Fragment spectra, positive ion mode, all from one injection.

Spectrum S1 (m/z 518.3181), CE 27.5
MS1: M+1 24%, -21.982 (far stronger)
  86.0967 / 262 C5H12N+
  104.1073 / 84 C5H14NO+
  146.9823 / 999 C2H5NaO4P+
  313.2744 / 555 C19H37O3+
  459.2495 / 494 C21H41NaO7P+ (loss of C3H9N)
  518.3238 / 77 precursor
Assignment: Composition C24H50NNaO7P+; not identified further. Likely class: Glycerophospholipids. (p = 1.00). Observed at 3.0 min.

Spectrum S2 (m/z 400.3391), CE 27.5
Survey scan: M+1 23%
  60.0812 / 137 C3H10N+
  85.0287 / 999 C4H5O2+
  239.2382 / 39
  341.2696 / 96 C20H37O4+ (loss of C3H9N)
  400.3434 / 484 precursor
Assignment: Composition C23H46NO4+; not identified further. Likely class: Fatty Acyls. (p = 1.00). Observed at 3.0 min.

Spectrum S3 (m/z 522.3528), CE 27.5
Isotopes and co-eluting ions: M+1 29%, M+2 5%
  86.0967 / 39
  184.0741 / 999 C5H15NO4P+
Assignment: Composition C26H53NO7P+; not identified further. Likely class: Glycerophospholipids. (p = 1.00). Observed at 3.1 min.

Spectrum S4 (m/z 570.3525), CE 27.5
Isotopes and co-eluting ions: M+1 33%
  86.0967 / 120 C5H12N+
  104.1073 / 801 C5H14NO+
  184.0739 / 999 C5H15NO4P+
  552.3464 / 39
  570.3577 / 56 precursor
Assignment: [M+H]+ of LPC 22:5, C30H52NO7P (rule-based lipid annotation). Observed at 3.1 min.

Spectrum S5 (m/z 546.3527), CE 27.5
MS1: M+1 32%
  86.0967 / 89 C5H12N+
  104.1073 / 727 C5H14NO+
  184.0739 / 999 C5H15NO4P+
  528.3453 / 56 C28H51NO6P+ (loss of H2O)
  546.3571 / 58 precursor
Assignment: LPC 20:3, C28H52NO7P, [M+H]+; lysophosphatidylcholine by its class-specific fragments. The chain is known only by its carbons and double bonds. Observed at 3.2 min.

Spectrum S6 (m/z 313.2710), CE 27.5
  55.0547 / 12 C4H7+
  57.0340 / 65 C3H5O+
  57.0704 / 242 C4H9+
  67.0545 / 22 C5H7+
  69.0702 / 43 C5H9+
  71.0858 / 234 C5H11+
  80.0425 / 11
  81.0701 / 74 C6H9+
  83.0856 / 71 C6H11+
  84.8954 / 13
  85.1014 / 139 C6H13+
  91.9479 / 38
  91.9543 / 53
  95.0858 / 127 C7H11+
  97.1015 / 40 C7H13+
  101.9632 / 12
  109.1016 / 88 C8H13+
  123.1171 / 39 C9H15+
  137.1327 / 19 C10H17+
  239.2378 / 35 C16H31O+ (loss of C3H6O2)
  257.2477 / 17 C16H33O2+ (loss of C3H4O)
  313.2746 / 999 precursor
Assignment: Level 4: C19H37O3+. Observed at 3.2 min.

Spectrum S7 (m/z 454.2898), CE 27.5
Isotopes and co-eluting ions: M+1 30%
  62.0605 / 179
  85.1014 / 35
  91.9531 / 46
  155.0112 / 63 C3H8O5P+
  282.2797 / 80 C18H36NO+
  313.2746 / 999 C19H37O3+
Assignment: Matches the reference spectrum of LPE 16:0: C21H44NO7P, ion [M+H]+. Belongs to lysophosphatidylethanolamine. Observed at 3.2 min.

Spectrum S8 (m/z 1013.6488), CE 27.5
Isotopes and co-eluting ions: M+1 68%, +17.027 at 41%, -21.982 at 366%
  86.0968 / 145 C5H12N+
  87.1001 / 40
  89.0601 / 74
  91.9540 / 103
  104.1073 / 999 C5H14NO+
  105.0258 / 37
  146.9823 / 49 C2H5NaO4P+
  147.9263 / 38
  313.2776 / 51
  333.0806 / 39
  406.1793 / 45
  439.5300 / 42
  441.2489 / 42
  459.2494 / 948
  518.3224 / 353
  808.7452 / 44
  877.6744 / 40
Assignment: Composition C48H100N2NaO14P2+; not identified further. Likely class: Glycerophospholipids. (p = 0.99). Observed at 3.3 min.

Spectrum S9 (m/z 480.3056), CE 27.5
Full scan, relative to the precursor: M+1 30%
  62.0605 / 176 C2H8NO+
  83.0858 / 33
  86.0968 / 75 C5H12N+
  91.9507 / 48
  95.0858 / 37
  104.1073 / 300 C5H14NO+
  155.0109 / 64 C3H8O5P+
  181.0264 / 54 C5H10O5P+
  184.0736 / 88 C5H15NO4P+
  240.0992 / 65 C8H19NO5P+
  265.2526 / 54 C18H33O+
  308.2957 / 98 C20H38NO+
  339.2903 / 999 C21H39O3+
Assignment: Composition C23H47NO7P+; not identified further. Likely class: Glycerophospholipids. (p = 1.00). Observed at 3.4 min.

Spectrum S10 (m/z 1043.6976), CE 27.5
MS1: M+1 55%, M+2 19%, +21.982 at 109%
  86.0966 / 64 C5H12N+
  91.9515 / 71
  104.1073 / 958 C5H14NO+
  184.0738 / 999 C5H15NO4P+
  504.3460 / 155
  522.3571 / 582
Assignment: Composition C52H105N2O14P2+; not identified further. Likely class: Glycerophospholipids. (p = 0.99). Observed at 3.4 min.

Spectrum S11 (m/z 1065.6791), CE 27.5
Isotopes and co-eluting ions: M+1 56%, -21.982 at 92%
  86.0967 / 102 C5H12N+
  104.1073 / 999 C5H14NO+
  146.9822 / 76 C2H5NaO4P+
  485.2652 / 879
  544.3392 / 350
Assignment: Composition C52H104N2NaO14P2+; not identified further. Likely class: Glycerophospholipids. (p = 0.99). Observed at 3.4 min.

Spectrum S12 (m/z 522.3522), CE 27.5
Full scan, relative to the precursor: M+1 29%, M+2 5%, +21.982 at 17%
  86.0967 / 77 C5H12N+
  104.1073 / 819 C5H14NO+
  184.0739 / 999 C5H15NO4P+
  504.3469 / 69 C26H51NO6P+ (loss of H2O)
  522.3567 / 97 precursor
Assignment: Level 3: LPC 18:1 | C26H52NO7P | [M+H]+. Double-bond position and branching are not determined. Observed at 3.5 min.

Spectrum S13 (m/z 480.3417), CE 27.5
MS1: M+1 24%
  60.0813 / 43 C3H10N+
  62.0605 / 55 C2H8NO+
  86.0967 / 299 C5H12N+
  104.1073 / 954 C5H14NO+
  125.0003 / 120 C2H6O4P+
  181.0266 / 184 C5H10O5P+
  184.0739 / 301 C5H15NO4P+
  240.1003 / 229 C8H19NO5P+
  339.2902 / 262 C21H39O3+
  480.3465 / 999 precursor
Assignment: C24H51NO6P+; most likely C24H50NO6P as [M+H]+. No structure assigned. Likely class: Glycerophospholipids. (p = 0.92). Observed at 3.5 min.

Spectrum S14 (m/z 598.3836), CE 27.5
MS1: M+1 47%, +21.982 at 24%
  86.0966 / 102 C5H12N+
  91.9542 / 38
  104.1073 / 745 C5H14NO+
  184.0740 / 999 C5H15NO4P+
  580.3754 / 61 C32H55NO6P+ (loss of H2O)
  598.3883 / 84 precursor
Assignment: Level 3: LPC 24:5 | C32H56NO7P | [M+H]+. Observed at 3.6 min.

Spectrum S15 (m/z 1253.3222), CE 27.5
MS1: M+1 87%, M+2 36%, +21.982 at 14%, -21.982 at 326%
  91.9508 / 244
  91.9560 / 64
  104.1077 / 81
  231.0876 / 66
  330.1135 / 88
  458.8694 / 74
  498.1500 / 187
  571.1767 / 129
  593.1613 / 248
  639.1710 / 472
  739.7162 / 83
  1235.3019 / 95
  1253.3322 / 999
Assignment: No annotation. Observed at 3.7 min.

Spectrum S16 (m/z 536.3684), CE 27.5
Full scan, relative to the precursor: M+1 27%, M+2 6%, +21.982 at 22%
  86.0966 / 75 C5H12N+
  104.1074 / 776 C5H14NO+
  184.0739 / 999 C5H15NO4P+
  518.3630 / 71 C27H53NO6P+ (loss of H2O)
  536.3730 / 88 precursor
Assignment: Fragments are those of a lysophosphatidylcholine. Mass fits LPC 19:1, C27H54NO7P, as [M+H]+. Observed at 3.7 min.

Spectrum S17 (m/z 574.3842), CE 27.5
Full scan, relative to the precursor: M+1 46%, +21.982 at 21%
  86.0969 / 77 C5H12N+
  91.9504 / 87
  104.1074 / 630 C5H14NO+
  184.0740 / 999 C5H15NO4P+
  509.8842 / 31
  556.3734 / 58 C30H55NO6P+ (loss of H2O)
  574.3840 / 48 precursor
Assignment: Fragments are those of a lysophosphatidylcholine. Mass fits LPC 22:3, C30H56NO7P, as [M+H]+. Observed at 3.8 min.

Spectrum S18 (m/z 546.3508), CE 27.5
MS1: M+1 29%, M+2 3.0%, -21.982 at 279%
  86.0967 / 260 C5H12N+
  104.1074 / 35
  146.9823 / 999 C2H5NaO4P+
  341.3059 / 510 C21H41O3+
  487.2809 / 408 C23H45NaO7P+ (loss of C3H9N)
  546.3540 / 73 precursor
Assignment: Composition C26H54NNaO7P+; not identified further. Likely class: Glycerophospholipids. (p = 1.00). Observed at 3.8 min.

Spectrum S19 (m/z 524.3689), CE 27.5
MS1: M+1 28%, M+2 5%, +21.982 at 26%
  86.0967 / 34
  184.0740 / 999 C5H15NO4P+
Assignment: Composition C26H55NO7P+; not identified further. Likely class: Glycerophospholipids. (p = 1.00). Observed at 3.9 min.

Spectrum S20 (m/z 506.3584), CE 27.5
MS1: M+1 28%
  57.0705 / 15
  71.0861 / 15
  85.1018 / 16
  86.0967 / 491 C5H12N+
  95.0864 / 15
  125.0002 / 67 C2H6O4P+
  163.0160 / 105 C5H8O4P+
  181.0264 / 43 C5H10O5P+
  184.0740 / 34 C5H15NO4P+
  311.2968 / 15
  447.2882 / 188 C23H44O6P+ (loss of C3H9N)
  506.3623 / 999 precursor
Assignment: Composition C26H53NO6P+; not identified further. (p = 1.00). Observed at 3.9 min.

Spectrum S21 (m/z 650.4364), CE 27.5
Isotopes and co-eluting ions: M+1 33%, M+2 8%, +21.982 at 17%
  184.0739 / 999 C5H15NO4P+
Assignment: Composition C33H65NO9P+; not identified further. (p = 1.00). Observed at 3.9 min.

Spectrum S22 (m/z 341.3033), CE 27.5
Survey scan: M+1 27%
  55.0546 / 38 C4H7+
  57.0341 / 134 C3H5O+
  57.0704 / 472 C4H9+
  67.0545 / 73 C5H7+
  69.0702 / 93 C5H9+
  71.0859 / 440 C5H11+
  81.0701 / 156 C6H9+
  83.0857 / 142 C6H11+
  85.1014 / 300 C6H13+
  89.0600 / 23
  91.9507 / 66
  95.0858 / 265 C7H11+
  97.1014 / 132 C7H13+
  103.0756 / 30 C5H11O2+
  109.1016 / 161 C8H13+
  111.1170 / 76 C8H15+
  123.1173 / 81 C9H15+
  137.1336 / 29 C10H17+
  267.2686 / 44 C18H35O+ (loss of C3H6O2)
  285.2797 / 87 C18H37O2+ (loss of C3H4O)
  299.0619 / 165
  341.3059 / 999 precursor
Assignment: Composition C21H41O3+; not identified further. Likely class: Glycerolipids. (p = 1.00). Observed at 3.9 min.

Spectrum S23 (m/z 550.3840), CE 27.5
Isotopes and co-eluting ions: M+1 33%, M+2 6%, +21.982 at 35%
  86.0967 / 34
  184.0740 / 999 C5H15NO4P+
Assignment: Lipid LPC 20:1 (C28H56NO7P, [M+H]+); chains and positions are not fixed. (p = 0.93). Observed at 3.9 min.

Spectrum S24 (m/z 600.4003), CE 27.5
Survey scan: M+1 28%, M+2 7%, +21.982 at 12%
  86.0966 / 93 C5H12N+
  91.9525 / 31
  104.1074 / 718 C5H14NO+
  184.0740 / 999 C5H15NO4P+
  311.2957 / 37
  582.3906 / 49 C32H57NO6P+ (loss of H2O)
  600.4086 / 54 precursor
Assignment: LPC 24:4, C32H58NO7P, [M+H]+; lysophosphatidylcholine by its class-specific fragments. Observed at 3.9 min.

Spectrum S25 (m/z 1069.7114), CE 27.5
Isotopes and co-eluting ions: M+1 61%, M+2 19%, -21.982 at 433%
  86.0966 / 121 C5H12N+
  104.1073 / 999 C5H14NO+
  146.9824 / 93 C2H5NaO4P+
  341.3056 / 45
  487.2811 / 926
  546.3545 / 432
Assignment: Composition C52H108N2NaO14P2+; not identified further. Likely class: Glycerophospholipids. (p = 0.99). Observed at 4.0 min.

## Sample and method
Organism or sample type: Mus musculus
MS platform: Thermo Q Exactive Orbitrap
Medium: high-fat diet
Treatment: vehicle
Material: blood plasma
Sample: chromatography: Reversed phase; Thermo Acclaim C30 (150 x 2.1mm,3um); sample source: Plasma; diet: HFD
Data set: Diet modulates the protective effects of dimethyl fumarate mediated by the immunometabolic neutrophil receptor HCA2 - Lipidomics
